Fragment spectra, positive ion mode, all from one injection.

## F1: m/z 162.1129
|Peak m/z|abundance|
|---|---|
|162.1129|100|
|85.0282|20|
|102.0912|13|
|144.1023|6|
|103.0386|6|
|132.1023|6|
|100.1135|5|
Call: The ion is C7H16NO3+. Class: Organonitrogen compounds. Elutes at 36 s.
Fragment ions: 85.0282 C4H5O2+ loss of C3H11NO; 102.0912 C5H12NO+ loss of C2H4O2; 103.0386 C4H7O3+ loss of C3H9N; 132.1023 C6H14NO2+ loss of CH2O; 144.1023 C7H14NO2+ loss of H2O; 162.1129 C7H16NO3+ (precursor)

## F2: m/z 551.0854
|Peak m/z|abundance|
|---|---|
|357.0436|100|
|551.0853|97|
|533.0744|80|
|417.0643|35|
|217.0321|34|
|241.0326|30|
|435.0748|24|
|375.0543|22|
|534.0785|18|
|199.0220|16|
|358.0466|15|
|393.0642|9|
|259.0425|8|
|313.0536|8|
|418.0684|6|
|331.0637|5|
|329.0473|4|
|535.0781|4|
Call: Likely formula C18H24O18 ([M+Na]+, ion C18H24NaO18+). Class: Organooxygen compounds. Elutes at 38 s.
Candidates for C18H24O18 [M+Na]+, with the chance of each: Delta4,5-unsaturated trigalacturonate, O=C(O)C1=CC(O)C(O)C(OC2C(C(=O)O)OC(OC3C(C(=O)O)OC(O)C(O)C3O)C(O)C2O)O1 0.47; O=COC1=CC(O)C(O)C(OC2C(OC=O)OC(OC3C(OC=O)OC(O)C(O)C3O)C(O)C2O)O1 0.18; other 0.35
Fragment ions: 199.0220 C6H8NaO6+; 217.0321 C6H10NaO7+; 259.0425 C8H12NaO8+; 329.0473 C11H14NaO10+; 533.0744 C18H22NaO17+ loss of H2O; 551.0853 C18H24NaO18+ (precursor)

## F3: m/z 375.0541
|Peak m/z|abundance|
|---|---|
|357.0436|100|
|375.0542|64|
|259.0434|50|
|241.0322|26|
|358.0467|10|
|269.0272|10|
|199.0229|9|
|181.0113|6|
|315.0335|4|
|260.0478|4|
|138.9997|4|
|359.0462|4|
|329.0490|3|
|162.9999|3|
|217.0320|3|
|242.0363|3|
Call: Likely formula C12H16O12 ([M+Na]+, ion C12H16NaO12+). Elutes at 39 s.
Candidates for C12H16O12 [M+Na]+, with the chance of each: Oligouronides, O=C(O)C1=CC(O)C(O)C(OC2C(C(=O)O)OC(O)C(O)C2O)O1 0.38; O=C1OC(C(O)COC(=O)C2OC(O)C(O)C(O)C2O)C(O)=C1O 0.08; other 0.54
Fragment ions: 181.0113 C6H6NaO5+; 199.0229 C8H7O6+; 241.0322 C8H10NaO7+; 357.0436 C12H14NaO11+ loss of H2O; 375.0542 C12H16NaO12+ (precursor)

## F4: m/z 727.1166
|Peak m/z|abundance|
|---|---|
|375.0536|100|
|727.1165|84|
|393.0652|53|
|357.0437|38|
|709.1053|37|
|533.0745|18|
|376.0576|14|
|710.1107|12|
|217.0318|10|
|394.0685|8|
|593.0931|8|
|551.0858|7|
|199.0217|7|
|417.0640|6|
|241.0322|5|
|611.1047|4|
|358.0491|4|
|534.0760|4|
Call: The ion is C24H32NaO24+. Class: Organooxygen compounds. Elutes at 39 s.
Fragment ions: 199.0217 C6H8NaO6+; 217.0318 C6H10NaO7+; 241.0322 C8H10NaO7+; 551.0858 C18H24NaO18+; 593.0931 C20H26NaO19+; 709.1053 C24H30NaO23+ loss of H2O; 727.1165 C24H32NaO24+ (precursor)

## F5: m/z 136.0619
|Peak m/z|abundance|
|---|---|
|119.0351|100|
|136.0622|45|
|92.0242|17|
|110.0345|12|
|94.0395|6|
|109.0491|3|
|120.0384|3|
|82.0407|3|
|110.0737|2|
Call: Adenine, C5H5N5, [M+H]+, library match (level 2). SMILES [nH]1cnc2c(N)ncnc12 Stereochemistry is not determined. Class: Organoheterocyclic compounds > Imidazopyrimidines. Elutes at 49 s.
Fragment ions: 82.0407 C3H4N3+ loss of C2H2N2; 92.0242 C4H2N3+ loss of CH4N2; 94.0395 C4H4N3+ loss of CH2N2; 119.0351 C5H3N4+ loss of NH3; 136.0622 C5H6N5+ (precursor)

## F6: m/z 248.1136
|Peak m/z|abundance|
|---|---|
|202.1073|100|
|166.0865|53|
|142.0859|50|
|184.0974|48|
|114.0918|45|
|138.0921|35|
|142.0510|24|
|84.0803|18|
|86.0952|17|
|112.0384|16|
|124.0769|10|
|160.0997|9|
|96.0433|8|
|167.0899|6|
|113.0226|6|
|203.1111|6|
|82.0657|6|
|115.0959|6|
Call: Likely formula C10H17NO6 ([M+H]+, ion C10H18NO6+). Class: Carboxylic acids and derivatives. Elutes at 50 s.
Candidates for C10H17NO6 [M+H]+, with the chance of each: CCCC(NC(CCC(=O)O)C(=O)O)C(=O)O (in silico) 0.11; Valinopine, CC(C)C(NC(CCC(=O)O)C(=O)O)C(=O)O 0.06; 2-[(4-carboxy-3-methylbutyl)amino]butanedioic acid, CC(CCNC(CC(=O)O)C(=O)O)CC(=O)O 0.03; other 0.80
Fragment ions: 82.0657 C5H8N+; 84.0803 C5H10N+; 96.0433 C5H6NO+; 112.0384 C5H6NO2+; 113.0226 C5H5O3+; 114.0918 C6H12NO+; 138.0921 C8H12NO+; 142.0859 C7H12NO2+; 166.0865 C9H12NO2+ loss of CH6O4; 184.0974 C9H14NO3+ loss of CH2O2 + H2O; 202.1073 C9H16NO4+ loss of CH2O2

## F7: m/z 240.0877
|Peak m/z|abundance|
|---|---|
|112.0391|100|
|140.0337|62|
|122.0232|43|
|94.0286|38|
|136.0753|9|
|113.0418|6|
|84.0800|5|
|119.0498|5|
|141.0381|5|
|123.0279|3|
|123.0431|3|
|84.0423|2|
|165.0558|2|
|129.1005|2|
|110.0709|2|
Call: Likely formula C11H13NO5 ([M+H]+, ion C11H14NO5+). Class: Pyridines and derivatives. Elutes at 72 s.
Fragment ions: 84.0800 C5H10N+; 94.0286 C5H4NO+; 112.0391 C5H6NO2+; 119.0498 C8H7O+; 122.0232 C6H4NO2+; 136.0753 C8H10NO+; 140.0337 C6H6NO3+

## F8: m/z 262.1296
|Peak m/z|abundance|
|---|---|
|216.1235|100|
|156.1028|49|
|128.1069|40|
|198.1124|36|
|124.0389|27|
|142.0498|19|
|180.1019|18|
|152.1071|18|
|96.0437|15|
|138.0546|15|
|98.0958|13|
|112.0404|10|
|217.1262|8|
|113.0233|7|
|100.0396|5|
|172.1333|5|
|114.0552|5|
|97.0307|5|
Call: The ion is C11H20NO6+. Class: Carboxylic acids and derivatives. Elutes at 76 s.
Fragment ions: 96.0437 C5H6NO+; 98.0958 C6H12N+; 100.0396 C4H6NO2+; 113.0233 C5H5O3+; 114.0552 C5H8NO2+; 124.0389 C6H6NO2+; 128.1069 C7H14NO+; 138.0546 C7H8NO2+; 142.0498 C6H8NO3+; 152.1071 C9H14NO+; 156.1028 C8H14NO2+; 172.1333 C9H18NO2+ loss of C2H2O4; 180.1019 C10H14NO2+ loss of CH6O4; 198.1124 C10H16NO3+ loss of CH2O2 + H2O; 216.1235 C10H18NO4+ loss of CH2O2

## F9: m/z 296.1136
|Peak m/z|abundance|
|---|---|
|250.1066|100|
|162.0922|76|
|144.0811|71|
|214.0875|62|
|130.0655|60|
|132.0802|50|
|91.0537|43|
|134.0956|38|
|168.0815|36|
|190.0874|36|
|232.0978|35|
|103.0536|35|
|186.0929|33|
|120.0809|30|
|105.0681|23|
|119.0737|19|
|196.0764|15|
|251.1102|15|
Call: Likely formula C14H17NO6 ([M+H]+, ion C14H18NO6+). Elutes at 134 s.
Fragment ions: 91.0537 C7H7+; 103.0536 C8H7+; 119.0737 C8H9N+•; 120.0809 C8H10N+; 130.0655 C9H8N+; 132.0802 C9H10N+; 134.0956 C9H12N+; 144.0811 C10H10N+; 168.0815 C12H10N+; 196.0764 C13H10NO+; 232.0978 C13H14NO3+ loss of CH2O2 + H2O; 250.1066 C13H16NO4+ loss of CH2O2

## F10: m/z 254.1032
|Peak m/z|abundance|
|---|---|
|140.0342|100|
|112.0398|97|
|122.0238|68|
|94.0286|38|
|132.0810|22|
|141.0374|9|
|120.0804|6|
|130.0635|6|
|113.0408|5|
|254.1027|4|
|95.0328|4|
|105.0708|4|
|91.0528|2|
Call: Likely formula C12H15NO5 ([M+H]+, ion C12H16NO5+). Elutes at 162 s.
Fragment ions: 94.0286 C5H4NO+; 112.0398 C5H6NO2+; 120.0804 C8H10N+; 122.0238 C6H4NO2+; 132.0810 C9H10N+; 140.0342 C6H6NO3+; 254.1027 C12H16NO5+ (precursor)

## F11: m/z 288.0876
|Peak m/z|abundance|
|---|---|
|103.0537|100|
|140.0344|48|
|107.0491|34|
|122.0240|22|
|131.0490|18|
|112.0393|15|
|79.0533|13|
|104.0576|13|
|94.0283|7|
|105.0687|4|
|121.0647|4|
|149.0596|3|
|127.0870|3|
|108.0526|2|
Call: Likely formula C15H13NO5 ([M+H]+, ion C15H14NO5+). Elutes at 200 s.
Candidates for C15H13NO5 [M+H]+, with the chance of each: O=C(OC(Cc1ccccc1)C(=O)O)c1cccnc1O (in silico) 0.17; O=C(O)c1ccc(=O)n(C(Cc2ccccc2)C(=O)O)c1 0.10; other 0.73
Fragment ions: 79.0533 C6H7+; 94.0283 C5H4NO+; 103.0537 C8H7+; 107.0491 C7H7O+; 112.0393 C5H6NO2+; 122.0240 C6H4NO2+; 131.0490 C9H7O+; 140.0344 C6H6NO3+

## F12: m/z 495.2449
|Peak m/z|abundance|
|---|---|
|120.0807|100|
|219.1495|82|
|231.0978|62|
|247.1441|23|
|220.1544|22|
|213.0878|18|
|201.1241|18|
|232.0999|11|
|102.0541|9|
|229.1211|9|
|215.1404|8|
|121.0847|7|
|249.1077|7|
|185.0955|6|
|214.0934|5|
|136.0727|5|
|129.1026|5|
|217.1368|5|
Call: The ion is C23H35N4O8+. Elutes at 202 s.
Fragment ions: 102.0541 C4H8NO2+; 120.0807 C8H10N+; 129.1026 C6H13N2O+; 185.0955 C13H13O+; 201.1241 C9H17N2O3+; 213.0878 C9H13N2O4+; 219.1495 C13H19N2O+; 229.1211 C15H17O2+; 231.0978 C9H15N2O5+; 247.1441 C14H19N2O2+; 249.1077 C9H17N2O6+

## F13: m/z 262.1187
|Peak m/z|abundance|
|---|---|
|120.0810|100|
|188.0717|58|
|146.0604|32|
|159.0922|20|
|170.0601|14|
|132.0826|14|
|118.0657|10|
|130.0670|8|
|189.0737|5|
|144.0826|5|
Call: Likely formula C13H15N3O3 ([M+H]+, ion C13H16N3O3+). Class: Carboxylic acids and derivatives. Elutes at 205 s.
Candidates for C13H15N3O3 [M+H]+, with the chance of each: Glycyl-tryptophan, NCC(=O)NC(Cc1c[nH]c2ccccc12)C(=O)O 0.36; other 0.64
Fragment ions: 118.0657 C8H8N+; 120.0810 C8H10N+; 146.0604 C9H8NO+; 159.0922 C10H11N2+; 170.0601 C11H8NO+ loss of C2H8N2O2

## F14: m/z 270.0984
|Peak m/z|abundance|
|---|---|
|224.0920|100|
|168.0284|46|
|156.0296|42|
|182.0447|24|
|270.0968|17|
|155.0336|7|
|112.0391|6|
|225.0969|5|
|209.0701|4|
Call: Likely formula C12H15NO6 ([M+H]+, ion C12H16NO6+). Class: Carboxylic acids and derivatives. Elutes at 207 s.
Candidates for C12H15NO6 [M+H]+, with the chance of each: CC(C)CC(NC(=O)c1ccc(C(=O)O)o1)C(=O)O (in silico) 0.05; CC(C)CC(NC(=O)c1cc(=O)c(O)co1)C(=O)O (in silico) 0.05; other 0.90
Fragment ions: 112.0391 C5H6NO2+; 155.0336 C7H7O4+; 156.0296 C6H6NO4+; 168.0284 C7H6NO4+; 182.0447 C8H8NO4+ loss of C4H8O2; 224.0920 C11H14NO4+ loss of CH2O2; 270.0968 C12H16NO6+ (precursor)

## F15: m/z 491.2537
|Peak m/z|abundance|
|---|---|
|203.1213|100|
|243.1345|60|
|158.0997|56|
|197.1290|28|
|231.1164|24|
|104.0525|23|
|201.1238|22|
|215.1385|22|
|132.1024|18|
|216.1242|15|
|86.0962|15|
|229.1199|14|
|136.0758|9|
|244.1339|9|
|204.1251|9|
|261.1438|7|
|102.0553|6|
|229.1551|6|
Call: Likely formula C21H38N4O7S ([M+H]+, ion C21H39N4O7S+). Class: Carboxylic acids and derivatives. Elutes at 242 s.
Fragment ions: 86.0962 C5H12N+; 102.0553 C4H8NO2+; 104.0525 C4H10NS+; 132.1024 C6H14NO2+; 136.0758 C8H10NO+; 158.0997 C8H16NS+; 197.1290 C10H17N2O2+; 201.1238 C9H17N2O3+; 203.1213 C9H19N2OS+; 215.1385 C10H19N2O3+; 216.1242 C10H18NO4+; 229.1199 C13H15N3O+•; 229.1551 C11H21N2O3+; 243.1345 C11H19N2O4+; 244.1339 C15H18NO2+; 261.1438 C11H21N2O5+

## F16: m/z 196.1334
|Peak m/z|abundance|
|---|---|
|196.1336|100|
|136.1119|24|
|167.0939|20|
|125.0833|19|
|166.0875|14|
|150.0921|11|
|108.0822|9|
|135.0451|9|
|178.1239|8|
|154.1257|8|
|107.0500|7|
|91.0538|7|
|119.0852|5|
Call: The ion is C11H18NO2+. Elutes at 259 s.
Fragment ions: 91.0538 C7H7+; 107.0500 C7H7O+ loss of C4H11NO; 119.0852 C9H11+ loss of C2H7NO2; 136.1119 C9H14N+ loss of C2H4O2; 150.0921 C9H12NO+ loss of C2H6O; 167.0939 C9H13NO2+•; 196.1336 C11H18NO2+ (precursor)

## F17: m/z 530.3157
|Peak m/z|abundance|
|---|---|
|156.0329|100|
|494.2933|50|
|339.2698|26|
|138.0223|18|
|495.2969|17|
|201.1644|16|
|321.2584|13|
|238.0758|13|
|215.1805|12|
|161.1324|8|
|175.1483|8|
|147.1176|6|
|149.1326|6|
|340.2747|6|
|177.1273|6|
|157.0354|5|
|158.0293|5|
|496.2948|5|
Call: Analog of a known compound (CC(CCC(=O)NCC(C)(C)S(=O)(=O)O)C1CCC2C3C(O)CC4CC(O)CCC4(C)C3CCC12C); mass difference +1.9793, +O -CH2. 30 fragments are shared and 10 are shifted. Formula C27H47NO7S, [M+H]+. Elutes at 295 s.
Fragment ions: 147.1176 C11H15+; 149.1326 C11H17+; 156.0329 C3H10NO4S+; 158.0293 C2H8NO7+; 161.1324 C12H17+; 175.1483 C13H19+; 177.1273 C12H17O+; 201.1644 C15H21+; 215.1805 C16H23+; 321.2584 C24H33+; 494.2933 C27H44NO5S+ loss of 2 H2O

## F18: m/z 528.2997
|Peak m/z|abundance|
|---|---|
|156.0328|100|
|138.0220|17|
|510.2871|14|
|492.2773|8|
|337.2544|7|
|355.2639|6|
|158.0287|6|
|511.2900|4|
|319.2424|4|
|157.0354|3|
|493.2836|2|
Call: Likely formula C27H45NO7S ([M+H]+, ion C27H46NO7S+). Class: Steroids and steroid derivatives. Elutes at 303 s.
Candidates for C27H45NO7S [M+H]+, with the chance of each: CC(CCC(=O)NC(CO)CS(=O)(=O)O)C1CCC2C3C(=O)CC4CC(O)CCC4(C)C3CCC12C (in silico) 0.20; other 0.80
Fragment ions: 138.0220 C3H8NO3S+; 156.0328 C3H10NO4S+; 158.0287 C2H8NO7+; 355.2639 C24H35O2+; 492.2773 C27H42NO5S+ loss of 2 H2O; 510.2871 C27H44NO6S+ loss of H2O

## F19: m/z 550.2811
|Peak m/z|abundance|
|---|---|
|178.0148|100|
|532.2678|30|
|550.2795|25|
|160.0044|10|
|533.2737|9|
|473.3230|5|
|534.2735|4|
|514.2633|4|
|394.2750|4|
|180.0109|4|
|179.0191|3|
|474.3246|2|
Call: Likely formula C27H45NO7S ([M+Na]+, ion C27H45NNaO7S+). Class: Steroids and steroid derivatives. Elutes at 303 s.
Candidates for C27H45NO7S [M+Na]+, with the chance of each: CC(CCC(=O)NC(CO)CS(=O)(=O)O)C1CCC2C3C(O)CC4CC(=O)CCC4(C)C3CCC12C (in silico) 0.14; other 0.86
Fragment ions: 160.0044 C3H7NNaO3S+; 178.0148 C3H9NNaO4S+; 532.2678 C27H43NNaO6S+ loss of H2O; 550.2795 C27H45NNaO7S+ (precursor)

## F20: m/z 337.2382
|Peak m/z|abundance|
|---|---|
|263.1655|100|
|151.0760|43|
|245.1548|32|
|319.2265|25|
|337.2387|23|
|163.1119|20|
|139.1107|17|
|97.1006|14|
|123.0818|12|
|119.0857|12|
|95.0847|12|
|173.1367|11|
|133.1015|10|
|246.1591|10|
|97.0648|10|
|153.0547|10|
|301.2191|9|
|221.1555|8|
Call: The ion is C20H33O4+. Elutes at 306 s.
Fragment ions: 95.0847 C7H11+; 97.0648 C6H9O+; 97.1006 C7H13+; 119.0857 C9H11+; 133.1015 C10H13+; 139.1107 C9H15O+; 151.0760 C9H11O2+; 153.0547 C8H9O3+; 163.1119 C11H15O+; 263.1655 C16H23O3+ loss of C4H10O; 319.2265 C20H31O3+ loss of H2O; 337.2387 C20H33O4+ (precursor)

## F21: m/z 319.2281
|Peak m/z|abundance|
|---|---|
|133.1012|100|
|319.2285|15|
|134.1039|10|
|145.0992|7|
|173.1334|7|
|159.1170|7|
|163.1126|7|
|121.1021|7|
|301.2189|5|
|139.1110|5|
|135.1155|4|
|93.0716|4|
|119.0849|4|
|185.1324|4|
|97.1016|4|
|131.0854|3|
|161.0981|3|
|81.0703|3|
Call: The ion is C20H31O3+. Elutes at 307 s.
Fragment ions: 121.1021 C9H13+; 133.1012 C10H13+; 139.1110 C9H15O+; 159.1170 C12H15+; 173.1334 C13H17+; 319.2285 C20H31O3+ (precursor)

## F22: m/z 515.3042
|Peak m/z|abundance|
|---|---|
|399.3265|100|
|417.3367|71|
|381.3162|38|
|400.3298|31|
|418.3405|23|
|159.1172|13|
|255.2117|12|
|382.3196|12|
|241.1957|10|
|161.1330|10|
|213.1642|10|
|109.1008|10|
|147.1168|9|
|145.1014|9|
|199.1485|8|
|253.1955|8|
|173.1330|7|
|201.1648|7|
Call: Likely formula C27H46O7S ([M+H]+, ion C27H47O7S+). Class: Steroids and steroid derivatives. Elutes at 344 s.
Fragment ions: 109.1008 C8H13+; 145.1014 C11H13+; 147.1168 C11H15+; 159.1172 C12H15+; 161.1330 C12H17+; 173.1330 C13H17+; 199.1485 C15H19+; 201.1648 C15H21+; 213.1642 C16H21+; 241.1957 C18H25+; 253.1955 C19H25+; 255.2117 C19H27+; 381.3162 C24H45OS+; 399.3265 C24H47O2S+; 417.3367 C27H45O3+ loss of H2O4S

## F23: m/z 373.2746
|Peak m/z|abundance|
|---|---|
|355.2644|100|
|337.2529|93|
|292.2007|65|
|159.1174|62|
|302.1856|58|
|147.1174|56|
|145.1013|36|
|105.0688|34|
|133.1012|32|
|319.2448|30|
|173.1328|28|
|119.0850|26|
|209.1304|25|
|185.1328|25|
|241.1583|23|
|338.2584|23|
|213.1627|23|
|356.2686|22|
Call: The ion is C24H37O3+. Class: Steroids and steroid derivatives. Elutes at 357 s.
Fragment ions: 105.0688 C8H9+; 119.0850 C9H11+; 133.1012 C10H13+; 145.1013 C11H13+; 147.1174 C11H15+; 159.1174 C12H15+; 173.1328 C13H17+; 185.1328 C14H17+; 213.1627 C16H21+; 241.1583 C17H21O+; 302.1856 C19H26O3+•; 337.2529 C24H33O+ loss of 2 H2O; 355.2644 C24H35O2+ loss of H2O

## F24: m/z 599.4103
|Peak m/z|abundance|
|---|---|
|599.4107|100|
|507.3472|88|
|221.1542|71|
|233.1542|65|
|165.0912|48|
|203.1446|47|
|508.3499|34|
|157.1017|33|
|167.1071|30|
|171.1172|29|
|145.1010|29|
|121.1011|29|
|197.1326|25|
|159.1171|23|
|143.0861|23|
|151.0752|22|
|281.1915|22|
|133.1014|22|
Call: The ion is C40H55O4+. Elutes at 360 s.
Fragment ions: 121.1011 C9H13+; 133.1014 C10H13+; 143.0861 C11H11+; 145.1010 C11H13+; 151.0752 C9H11O2+; 157.1017 C12H13+; 159.1171 C12H15+; 165.0912 C10H13O2+; 167.1071 C10H15O2+; 171.1172 C13H15+; 197.1326 C15H17+; 221.1542 C14H21O2+; 233.1542 C15H21O2+; 281.1915 C20H25O+; 507.3472 C33H47O4+ loss of C7H8; 599.4107 C40H55O4+ (precursor)

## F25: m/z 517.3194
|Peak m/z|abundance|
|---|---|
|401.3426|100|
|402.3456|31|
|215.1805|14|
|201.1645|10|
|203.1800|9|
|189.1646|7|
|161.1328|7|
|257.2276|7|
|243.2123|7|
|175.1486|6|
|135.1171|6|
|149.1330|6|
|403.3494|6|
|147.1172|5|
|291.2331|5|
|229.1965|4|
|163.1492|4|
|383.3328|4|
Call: Likely formula C27H48O7S ([M+H]+, ion C27H49O7S+). Class: Steroids and steroid derivatives. Elutes at 361 s.
Candidates for C27H48O7S [M+H]+, with the chance of each: CC(CO)CCCC(C)C1CCC2C3C(O)CC4C(O)C(OS(=O)(=O)O)CCC4(C)C3CCC12C 0.07; CC(CCCC(CO)COS(=O)(=O)O)C1CCC2C3C(O)CC4CC(O)CCC4(C)C3CCC12C (in silico) 0.07; CC(CCCC(C)C1CCC2C3C(O)CC4C(O)C(O)CCC4(C)C3CCC12C)COS(=O)(=O)O 0.05; other 0.81
Fragment ions: 135.1171 C10H15+; 147.1172 C11H15+; 149.1330 C11H17+; 161.1328 C12H17+; 175.1486 C13H19+; 189.1646 C14H21+; 201.1645 C15H21+; 203.1800 C15H23+; 215.1805 C16H23+; 257.2276 C19H29+; 401.3426 C24H49O2S+

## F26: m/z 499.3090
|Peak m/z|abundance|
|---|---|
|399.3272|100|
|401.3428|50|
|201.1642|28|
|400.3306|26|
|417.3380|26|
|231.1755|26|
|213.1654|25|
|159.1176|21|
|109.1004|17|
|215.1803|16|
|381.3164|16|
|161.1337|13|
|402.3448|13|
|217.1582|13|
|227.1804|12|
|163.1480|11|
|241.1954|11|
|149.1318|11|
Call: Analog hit: CARP toxin | CC(CCCC(CO)COS(=O)(=O)O)C1CCC2C3C(O)CC4CC(O)CCC4(C)C3CC(O)C12C | [M+H-H2O]+ | delta -15.9949 | -O. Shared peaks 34, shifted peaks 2. That gives C27H47O6S+. The link is tentative. Elutes at 369 s.
Fragment ions: 109.1004 C8H13+; 149.1318 C11H17+; 159.1176 C12H15+; 163.1480 C12H19+; 201.1642 C15H21+; 215.1803 C16H23+; 227.1804 C17H23+; 231.1755 C16H23O+; 241.1954 C18H25+; 381.3164 C24H45OS+; 401.3428 C27H45O2+ loss of H2O4S; 417.3380 C27H45O3+ loss of H2O3S

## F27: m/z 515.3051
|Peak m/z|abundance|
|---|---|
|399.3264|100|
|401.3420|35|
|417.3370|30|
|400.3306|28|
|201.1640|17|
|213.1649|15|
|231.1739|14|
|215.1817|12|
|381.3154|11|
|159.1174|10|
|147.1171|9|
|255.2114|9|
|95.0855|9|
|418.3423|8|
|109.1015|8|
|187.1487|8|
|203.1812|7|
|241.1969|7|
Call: The ion is C27H47O7S+. Class: Steroids and steroid derivatives. Elutes at 374 s.
Fragment ions: 95.0855 C7H11+; 109.1015 C8H13+; 147.1171 C11H15+; 159.1174 C12H15+; 187.1487 C14H19+; 201.1640 C15H21+; 213.1649 C16H21+; 215.1817 C13H27S+; 231.1739 C16H23O+; 241.1969 C15H29S+; 255.2114 C19H27+; 399.3264 C24H47O2S+; 417.3370 C27H45O3+ loss of H2O4S

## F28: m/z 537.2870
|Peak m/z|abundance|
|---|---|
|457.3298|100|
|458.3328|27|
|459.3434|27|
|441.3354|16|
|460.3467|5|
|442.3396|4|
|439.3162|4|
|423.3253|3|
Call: Likely formula C27H46O7S ([M+Na]+, ion C27H46NaO7S+). Class: Steroids and steroid derivatives. Elutes at 374 s.
Fragment ions: 439.3162 C27H44NaO3+ loss of H2O4S; 441.3354 C27H46NaO3+ loss of O4S; 457.3298 C27H46NaO4+ loss of SO3

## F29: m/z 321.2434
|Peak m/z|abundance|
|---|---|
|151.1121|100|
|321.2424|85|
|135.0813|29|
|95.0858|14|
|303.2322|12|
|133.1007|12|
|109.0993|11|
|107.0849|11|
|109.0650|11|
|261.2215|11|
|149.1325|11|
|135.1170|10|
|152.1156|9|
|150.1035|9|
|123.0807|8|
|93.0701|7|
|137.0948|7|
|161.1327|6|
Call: The ion is C20H33O3+. Elutes at 411 s.
Fragment ions: 93.0701 C7H9+; 95.0858 C7H11+; 107.0849 C8H11+; 109.0650 C7H9O+; 123.0807 C8H11O+; 133.1007 C10H13+; 135.0813 C9H11O+; 135.1170 C10H15+; 149.1325 C11H17+; 151.1121 C10H15O+; 161.1327 C12H17+; 261.2215 C18H29O+ loss of C2H4O2; 303.2322 C20H31O2+ loss of H2O; 321.2424 C20H33O3+ (precursor)

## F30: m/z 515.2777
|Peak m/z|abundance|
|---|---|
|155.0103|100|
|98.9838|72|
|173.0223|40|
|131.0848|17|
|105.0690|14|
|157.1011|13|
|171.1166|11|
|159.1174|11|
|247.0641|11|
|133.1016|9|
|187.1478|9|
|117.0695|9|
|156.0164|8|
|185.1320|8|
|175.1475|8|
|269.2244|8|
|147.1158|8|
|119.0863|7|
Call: The ion is C26H44O8P+. This ion alone may not settle the call. Elutes at 415 s.
Fragment ions: 98.9838 H4O4P+; 105.0690 C8H9+; 117.0695 C9H9+; 119.0863 C9H11+; 131.0848 C10H11+; 133.1016 C10H13+; 147.1158 C11H15+; 155.0103 C3H8O5P+; 157.1011 C12H13+; 159.1174 C12H15+; 171.1166 C13H15+; 175.1475 C13H19+; 185.1320 C14H17+; 187.1478 C14H19+; 269.2244 C20H29+

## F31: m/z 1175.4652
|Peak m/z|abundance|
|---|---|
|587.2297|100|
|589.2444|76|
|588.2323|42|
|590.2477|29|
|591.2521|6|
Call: Unknown. Elutes at 522 s.

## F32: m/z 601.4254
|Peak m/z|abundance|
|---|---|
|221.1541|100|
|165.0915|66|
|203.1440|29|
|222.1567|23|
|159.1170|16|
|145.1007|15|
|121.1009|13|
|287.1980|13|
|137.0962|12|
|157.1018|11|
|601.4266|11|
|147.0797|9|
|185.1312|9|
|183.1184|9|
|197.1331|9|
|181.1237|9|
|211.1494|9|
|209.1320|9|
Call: The ion is C40H57O4+. Class: Prenol lipids. Elutes at 534 s.
Fragment ions: 121.1009 C9H13+; 137.0962 C9H13O+; 145.1007 C11H13+; 147.0797 C10H11O+; 157.1018 C12H13+; 159.1170 C12H15+; 165.0915 C10H13O2+; 185.1312 C14H17+; 197.1331 C15H17+; 203.1440 C14H19O+; 209.1320 C16H17+; 221.1541 C14H21O2+; 601.4266 C40H57O4+ (precursor)

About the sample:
Organism: Kyphosus hawaiiensis
Acquired on: maXis
Preparation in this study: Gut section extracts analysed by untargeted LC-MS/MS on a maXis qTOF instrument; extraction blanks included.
Run details: treatment: Sargassum diet; setting: farmed; material: gut (foregut or midgut)
Title: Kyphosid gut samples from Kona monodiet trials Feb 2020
Tags: fish, seaweed, digestion, metabolomics
MassIVE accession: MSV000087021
